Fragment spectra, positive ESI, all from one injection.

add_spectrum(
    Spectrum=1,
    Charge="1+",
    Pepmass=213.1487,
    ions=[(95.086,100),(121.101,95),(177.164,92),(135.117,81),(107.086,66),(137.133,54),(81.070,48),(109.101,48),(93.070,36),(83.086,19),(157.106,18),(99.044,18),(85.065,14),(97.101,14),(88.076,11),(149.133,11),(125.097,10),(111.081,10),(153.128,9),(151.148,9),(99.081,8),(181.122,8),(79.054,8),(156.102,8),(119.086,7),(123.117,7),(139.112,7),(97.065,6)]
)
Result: Ion formula C12H21O3+; adduct and structure open. Estimated probability 1.00. RT 9.4 min.
Fragment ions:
79.054 C6H7+
81.070 C6H9+
83.086 C6H11+
85.065 C5H9O+
93.070 C7H9+
95.086 C7H11+
97.065 C6H9O+
97.101 C7H13+
99.044 C5H7O2+
99.081 C6H11O+
107.086 C8H11+
109.101 C8H13+
111.081 C7H11O+
119.086 C9H11+ (loss of C3H10O3)
121.101 C9H13+ (loss of C3H8O3)
123.117 C9H15+ (loss of C3H6O3)
125.097 C8H13O+ (loss of C4H8O2)
135.117 C10H15+ (loss of C2H6O3)
137.133 C10H17+ (loss of C2H4O3)
139.112 C9H15O+ (loss of C3H6O2)
149.133 C11H17+ (loss of CH2O2 + H2O)
151.148 C11H19+ (loss of CH2O3)
153.128 C10H17O+ (loss of C2H4O2)
181.122 C11H17O2+ (loss of CH4O)

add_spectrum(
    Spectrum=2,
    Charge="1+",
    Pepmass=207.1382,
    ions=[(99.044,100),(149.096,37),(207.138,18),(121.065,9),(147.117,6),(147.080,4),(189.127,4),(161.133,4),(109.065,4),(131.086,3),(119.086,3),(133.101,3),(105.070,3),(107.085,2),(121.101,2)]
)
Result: Ion formula C13H19O2+; adduct and structure open. Estimated probability 0.99. RT 9.4 min.
Fragment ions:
99.044 C5H7O2+
121.065 C8H9O+ (loss of C5H10O)
147.117 C11H15+ (loss of C2H4O2)
149.096 C10H13O+ (loss of C3H6O)
207.138 C13H19O2+ (precursor)

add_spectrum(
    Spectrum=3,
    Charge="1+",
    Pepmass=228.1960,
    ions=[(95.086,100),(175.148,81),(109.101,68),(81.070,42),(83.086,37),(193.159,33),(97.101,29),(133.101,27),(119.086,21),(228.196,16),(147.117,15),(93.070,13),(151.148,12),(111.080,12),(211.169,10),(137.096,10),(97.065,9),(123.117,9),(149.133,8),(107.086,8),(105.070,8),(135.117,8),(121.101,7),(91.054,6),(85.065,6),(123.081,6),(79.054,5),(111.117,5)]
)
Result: Ion formula C13H26NO2+; adduct and structure open. Estimated probability 1.00. RT 9.4 min.
Fragment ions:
79.054 C6H7+
81.070 C6H9+
83.086 C6H11+
85.065 C5H9O+
91.054 C7H7+
93.070 C7H9+
95.086 C7H11+
97.065 C6H9O+
97.101 C7H13+
105.070 C8H9+
107.086 C8H11+
109.101 C8H13+
111.080 C7H11O+
111.117 C8H15+
119.086 C9H11+
121.101 C9H13+
123.081 C8H11O+
123.117 C9H15+
133.101 C10H13+ (loss of C3H13NO2)
135.117 C10H15+ (loss of C3H11NO2)
147.117 C11H15+ (loss of C2H11NO2)
149.133 C11H17+ (loss of C2H9NO2)
151.148 C11H19+ (loss of C2H7NO2)
175.148 C13H19+ (loss of 2 H2O + NH3)
193.159 C13H21O+ (loss of H2O + NH3)
211.169 C13H23O2+ (loss of NH3)
228.196 C13H26NO2+ (precursor)

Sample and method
Source given for the study: environmental samples
Mass spectrometer: Q Exactive
Sample: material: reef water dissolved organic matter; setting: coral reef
Study: Moorea2021 Diel PearlJam Recharge
Tags: Coral reefs, DOM
